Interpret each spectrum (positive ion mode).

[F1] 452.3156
203.1803	8
171.1153	6
166.0861	23	C9H12NO2+
161.1337	5
149.0598	4
145.1014	4
133.1018	12	C10H13+
121.0846	9
120.0808	100	C8H10N+
119.0853	8	C9H11+
117.0728	5
107.0860	4	C8H11+
105.0702	6	C8H9+
91.0544	4	C7H7+
-> Likely formula C29H41NO3 ([M+H]+, ion C29H42NO3+). Class: Carboxylic acids and derivatives. Confidence 0.95. It comes off at 7.9 min.

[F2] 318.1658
197.1287	72	C10H17N2O2+
159.0757	92	C6H11N2O3+
158.0561	17	C5H8N3O3+
156.1011	15	C8H14NO2+
142.0686	17
141.0652	100	C6H9N2O2+
132.1008	37
124.0402	44	C6H6NO2+
113.0695	20
103.0582	15
102.0559	96	C4H8NO2+
96.0441	30	C5H6NO+
86.1000	19
84.0447	34	C4H6NO+
-> Likely formula C13H23N3O6 ([M+H]+, ion C13H24N3O6+). Confidence 0.94. It comes off at 0.6 min.
Structure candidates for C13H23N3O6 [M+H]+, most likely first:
  11% Gly-Glu-Leu, CC(C)CC(NC(=O)C(CCC(=O)O)NC(=O)CN)C(=O)O
  8% Gly-Glu-Ile, CCC(C)C(NC(=O)C(CCC(=O)O)NC(=O)CN)C(=O)O
  81% something else

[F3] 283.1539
220.1408	17
219.1377	98	C14H19O2+ (loss of CH2O2 + H2O)
191.1054	13
190.1289	10
189.1272	60	C13H17O+ (loss of C2H6O4)
178.0972	29
177.0912	100	C11H13O2+
165.0903	26	C10H13O2+
164.0833	25	C10H12O2+•
163.0752	41	C10H11O2+
161.0956	26	C11H13O+
149.0969	22	C10H13O+
137.0601	16	C8H9O2+
135.0814	10
-> Likely formula C15H22O5 ([M+H]+, ion C15H23O5+). Confidence 0.92. It comes off at 3.5 min.

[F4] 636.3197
521.3475	10	C30H49O7+
520.3416	16
503.3368	35
502.3335	100	C30H48NO3S+
338.2543	19
337.2519	96	C24H33O+
319.2423	25	C24H31+
295.2078	11
248.1291	13
227.1433	17	C16H19O+
213.1632	10	C16H21+
209.1337	13
166.0862	84	C9H12NO2+
120.0810	27	C8H10N+
-> Likely formula C33H49NO9S ([M+H]+, ion C33H50NO9S+). Class: Steroids and steroid derivatives. Confidence 0.96. It comes off at 5.1 min.
Structure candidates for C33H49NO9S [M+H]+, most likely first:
  16% CC(CCC(=O)NC(Cc1ccccc1)C(=O)O)C1CCC2C3C(O)CC4CC(OS(=O)(=O)O)CCC4(C)C3CC(O)C12C (in silico)
  6% CC(CCC(=O)NC(Cc1ccccc1)C(=O)O)C1CCC2C3C(O)CC4CC(O)CCC4(C)C3CC(OS(=O)(=O)O)C12C (in silico)
  78% something else

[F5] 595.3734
593.3455	5
559.3491	5
541.3412	9	C35H45N2O3+ (loss of 3 H2O)
513.3444	4
355.2659	8
337.2496	13
319.2497	4
206.1004	13
205.0968	42	C11H13N2O2+
189.0727	10
188.0706	100	C11H10NO2+
159.0921	28	C10H11N2+
146.0599	8	C9H8NO+
130.0645	5	C9H8N+
-> Likely formula C35H50N2O6 ([M+H]+, ion C35H51N2O6+). Class: Steroids and steroid derivatives. Confidence 0.95. It comes off at 5.1 min.

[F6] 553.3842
553.3869	45	C30H53N2O7+ (precursor)
551.3522	11
536.3759	25
535.3756	100	C30H51N2O6+ (loss of H2O)
517.3615	35
500.3643	9
499.3559	11
341.1472	27	C16H23NO7+•
201.0707	11
147.1120	29	C6H15N2O2+
136.0768	16
130.0871	22	C6H12NO2+
129.1070	21
110.0933	9
-> Ion formula C30H53N2O7+; adduct and structure open. Confidence 0.91. It comes off at 3.8 min.

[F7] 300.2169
300.2180	4	C16H30NO4+ (precursor)
255.2130	4
254.2124	12
189.0927	4
188.0920	34	C8H14NO4+
143.0892	9
142.0863	74	C7H12NO2+
129.0735	9
128.0705	100	C6H10NO2+
101.0796	2
100.0767	31
-> Likely formula C16H29NO4 ([M+H]+, ion C16H30NO4+). Class: Carboxylic acids and derivatives. Confidence 0.98. It comes off at 4.5 min.
Structure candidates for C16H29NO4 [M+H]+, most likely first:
  22% 4-(2-ethylhexoxy)-4-oxo-2-pyrrolidin-1-ylbutanoic acid, CCCCC(CC)COC(=O)CC(C(=O)O)N1CCCC1
  8% CCCCC(CC)COC(=O)CCN1CCCC1C(=O)O (in silico)
  70% something else

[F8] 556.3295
538.3180	6	C29H48NO6S+ (loss of H2O)
521.3128	6
520.3090	18	C29H46NO5S+ (loss of 2 H2O)
502.3000	7
492.3314	15	C28H46NO6+ (loss of CH4OS)
475.3243	6
474.3212	22	C28H44NO5+ (loss of CH6O2S)
457.3139	12
456.3106	47	C28H42NO4+
438.2962	9
337.2523	10
167.0555	10
166.0531	100	C5H12NO3S+
149.0264	14	C5H9O3S+
-> Likely formula C29H49NO7S ([M+H]+, ion C29H50NO7S+). Class: Steroids and steroid derivatives. Confidence 0.99. It comes off at 4.2 min.
Structure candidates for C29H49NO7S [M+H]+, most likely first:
  18% CC(CCC(=O)NC(CCS(C)=O)C(=O)O)C1CCC2C3C(O)C(O)C4CC(O)CCC4(C)C3CCC12C (in silico)
  82% something else

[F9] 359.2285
246.1419	7
229.1166	41
228.1356	100
208.0949	14
200.1326	7
184.1110	10	C13H14N+
183.1121	55	C9H15N2O2+
182.1260	12
167.0917	7
166.0843	17
131.1174	18	C6H15N2O+
118.0860	13	C5H12NO2+
86.0974	17
84.0438	12	C4H6NO+
-> Likely formula C16H30N4O5 ([M+H]+, ion C16H31N4O5+). Class: Carboxylic acids and derivatives. Confidence 0.95. It comes off at 2.4 min.
Structure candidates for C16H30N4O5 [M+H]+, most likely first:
  18% Ile-Gln-Val, CCC(C)C(N)C(=O)NC(CCC(N)=O)C(=O)NC(C(=O)O)C(C)C
  9% Leu-Gln-Val, CC(C)CC(N)C(=O)NC(CCC(N)=O)C(=O)NC(C(=O)O)C(C)C
  73% something else

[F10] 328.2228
311.1919	7
229.1513	10
214.1636	19
213.1592	100	C11H21N2O2+
208.0292	15
197.1369	5
196.1334	26	C11H18NO2+
195.1504	9
187.1237	5
168.1392	19	C10H18NO+
167.1544	55	C10H19N2+
116.0710	68	C5H10NO2+
100.0757	17	C5H10NO+
86.0971	16	C5H12N+
-> Likely formula C16H29N3O4 ([M+H]+, ion C16H30N3O4+). Class: Carboxylic acids and derivatives. Confidence 0.97. It comes off at 2.8 min.
Structure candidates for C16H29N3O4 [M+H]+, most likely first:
  6% Val-Leu-Pro, CC(C)CC(NC(=O)C(N)C(C)C)C(=O)N1CCCC1C(=O)O
  4% Val-Ile-Pro, CCC(C)C(NC(=O)C(N)C(C)C)C(=O)N1CCCC1C(=O)O
  90% something else

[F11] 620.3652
558.0159	14
540.0061	47
477.9891	17
390.2017	44	C20H28N3O5+
318.1818	17	C17H24N3O3+
261.1594	76	C15H21N2O2+
243.1338	23	C11H19N2O4+
234.1686	16
233.1647	100	C14H21N2O+
215.1391	32	C10H19N2O3+
205.0972	23	C11H13N2O2+
187.1077	19	C8H15N2O3+
177.1019	14	C10H13N2O+
120.0808	40	C8H10N+
-> Likely formula C31H49N5O8 ([M+H]+, ion C31H50N5O8+). Confidence 0.99. It comes off at 3.9 min.
Structure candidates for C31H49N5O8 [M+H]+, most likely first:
  7% CC(C)CC(NC(=O)C(N)Cc1ccccc1)C(=O)NC(CCC(=O)O)C(=O)NC(CC(C)C)C(=O)NC(C(=O)O)C(C)C (in silico)
  4% CCC(C)C(NC(=O)C(CCC(=O)O)NC(=O)C(CC(C)C)NC(=O)C(N)Cc1ccccc1)C(=O)NC(C(=O)O)C(C)C (in silico)
  89% something else

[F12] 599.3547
599.3534	9
468.2607	7	C25H34N5O4+
440.2643	5	C24H34N5O3+
318.1803	14	C17H24N3O3+
301.1547	28	C17H21N2O3+
300.1707	7	C17H22N3O2+
283.1833	6
282.1805	36	C14H24N3O3+
272.1765	7
254.1857	6	C13H24N3O2+
170.0987	7
169.0970	100	C8H13N2O2+
159.0918	17	C10H11N2+
141.1018	34	C7H13N2O+
-> Likely formula C31H46N6O6 ([M+H]+, ion C31H47N6O6+). Class: Polypeptides. Confidence 0.99. It comes off at 4.0 min.

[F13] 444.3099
201.1296	5
189.1615	5
182.0814	39	C9H12NO3+
166.0573	7
165.0541	64	C9H9O3+
147.0772	7
147.0457	8
137.0770	14
137.0426	6
136.0753	100	C8H10NO+
135.1180	5
123.0427	10
119.0490	13	C8H7O+
91.0551	10	C7H7+
-> Likely formula C27H41NO4 ([M+H]+, ion C27H42NO4+). Class: Carboxylic acids and derivatives. Confidence 0.94. It comes off at 7.3 min.

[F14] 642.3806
438.2755	19	C26H36N3O3+
402.2372	18
343.1969	82
326.1706	41	C15H24N3O5+
325.1868	100	C15H25N4O4+
308.1600	21	C15H22N3O4+
300.1934	16	C15H22N7+
242.1485	67	C9H18N6O2+•
225.1247	26
214.1553	45	C10H20N3O2+
197.1296	47
187.1479	24	C14H19+
187.1060	45
136.0772	21
-> Likely formula C29H51N7O9 ([M+H]+, ion C29H52N7O9+). Confidence 0.91. It comes off at 3.3 min.

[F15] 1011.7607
529.3710	3
507.3844	6
506.3824	18	C30H52NO5+
490.3847	3
489.3757	8
488.3741	27	C30H50NO4+
486.3543	3
472.3650	6
471.3671	25
470.3617	100	C30H48NO3+
339.2687	5	C24H35O+
321.2595	3
132.1022	4
120.0816	3
-> Ion formula C60H103N2O10+; adduct and structure open. Class: Steroids and steroid derivatives. Confidence 1.00. It comes off at 6.2 min.
Structure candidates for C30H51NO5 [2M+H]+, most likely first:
  30% leucinodeoxycholic acid, CC(C)CC(NC(=O)CCC(C)C1CCC2C3CCC4CC(O)CCC4(C)C3CC(O)C12C)C(=O)O
  10% Ile-DCA, CCC(C)C(NC(=O)CCC(C)C1CCC2C3CCC4CC(O)CCC4(C)C3CC(O)C12C)C(=O)O
  6% Ile-CDCA, CCC(C)C(NC(=O)CCC(C)C1CCC2C3C(O)CC4CC(O)CCC4(C)C3CCC12C)C(=O)O
  54% something else

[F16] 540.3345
522.3264	7
505.3174	13
504.3130	47	C29H46NO4S+ (loss of 2 H2O)
458.3257	14
441.3170	15
440.3152	55	C28H42NO3+
340.2713	8
339.2677	28	C24H35O+
321.2581	19
297.2222	5
229.1586	5	C16H21O+
167.0550	7
166.0529	100	C5H12NO3S+
149.0264	9	C5H9O3S+
-> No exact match. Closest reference: Met-DCA, CSCCC(NC(=O)CCC(C)C1CCC2C3CCC4CC(O)CCC4(C)C3CC(O)C12C)C(=O)O ([M+H]+ 524.3404), shifted by +15.9949 (+O). That gives C29H49NO6S ([M+H]+). The link is tentative. It comes off at 5.1 min.

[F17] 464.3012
412.2833	37
355.2623	40	C24H35O2+
353.2471	28	C24H33O2+
337.2531	100	C24H33O+
335.2343	55
319.2425	54	C24H31+
317.2269	32	C24H29+
227.1419	41
213.1634	31	C16H21+
211.1477	30	C16H19+
209.1335	32
199.1483	29	C15H19+
173.1316	33	C13H17+
159.1154	46
-> Ion formula C26H42NO6+; adduct and structure open. Class: Steroids and steroid derivatives. Confidence 0.98. It comes off at 4.5 min.

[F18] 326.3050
321.2060	13
310.2839	14
309.2775	47
308.2946	100	C20H38NO+ (loss of H2O)
303.1833	16
285.1668	9
135.1159	22	C10H15+
121.0999	10
107.0864	18	C8H11+
97.1029	27
96.0907	11
95.0862	43	C7H11+
93.0701	26	C7H9+
91.0542	12	C7H7+
-> Ion formula C20H40NO2+; adduct and structure open. Confidence 1.00. It comes off at 7.6 min.

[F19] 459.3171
328.2237	32	C16H30N3O4+
274.0914	22
263.1414	15
233.1491	70	C10H21N2O4+
227.1757	31	C12H23N2O2+
215.1387	41	C10H19N2O3+
200.1831	14
199.1804	100	C11H23N2O+
197.1281	22	C10H17N2O2+
187.1441	54	C9H19N2O2+
169.1333	17	C9H17N2O+
166.0871	44	C9H12NO2+
158.0950	16
86.0983	32
-> Likely formula C22H42N4O6 ([M+H]+, ion C22H43N4O6+). Class: Polypeptides. Confidence 0.92. It comes off at 3.6 min.

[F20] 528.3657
528.3656	100	C30H51NNaO5+ (precursor)
526.3442	3
511.3557	2
510.3557	4	C30H49NNaO4+ (loss of H2O)
471.3631	1
470.3612	4
416.2763	1	C23H39NNaO4+
415.2795	3
398.2767	2
397.2724	11	C24H38NaO3+
339.2625	1
211.1525	1
154.0850	2
145.0990	1
-> Likely formula C30H51NO5 ([M+Na]+, ion C30H51NNaO5+). Class: Steroids and steroid derivatives. Confidence 0.93. It comes off at 6.2 min.
Structure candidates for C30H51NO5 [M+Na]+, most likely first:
  41% leucinodeoxycholic acid, CC(C)CC(NC(=O)CCC(C)C1CCC2C3CCC4CC(O)CCC4(C)C3CC(O)C12C)C(=O)O
  5% Ile-DCA, CCC(C)C(NC(=O)CCC(C)C1CCC2C3CCC4CC(O)CCC4(C)C3CC(O)C12C)C(=O)O
  54% something else

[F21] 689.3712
570.3145	12
457.2284	32
429.2344	10	C19H33N4O7+
358.1608	8	C15H24N3O7+
345.1467	17
344.1452	87	C14H22N3O7+
326.1347	18	C14H20N3O6+
316.1500	11	C13H22N3O6+
298.1407	17	C15H22O6+•
246.0814	11
245.0768	100	C9H13N2O6+
227.0655	19	C9H11N2O5+
217.0817	11	C8H13N2O5+
199.1808	12	C11H23N2O+
-> Likely formula C30H52N6O12 ([M+H]+, ion C30H53N6O12+). Confidence 0.95. It comes off at 3.2 min.

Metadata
Organism: Mus musculus
MS platform: impact
Material: caecum tissue
Health: healthy
Extract: methanol-water (1:1)
Method: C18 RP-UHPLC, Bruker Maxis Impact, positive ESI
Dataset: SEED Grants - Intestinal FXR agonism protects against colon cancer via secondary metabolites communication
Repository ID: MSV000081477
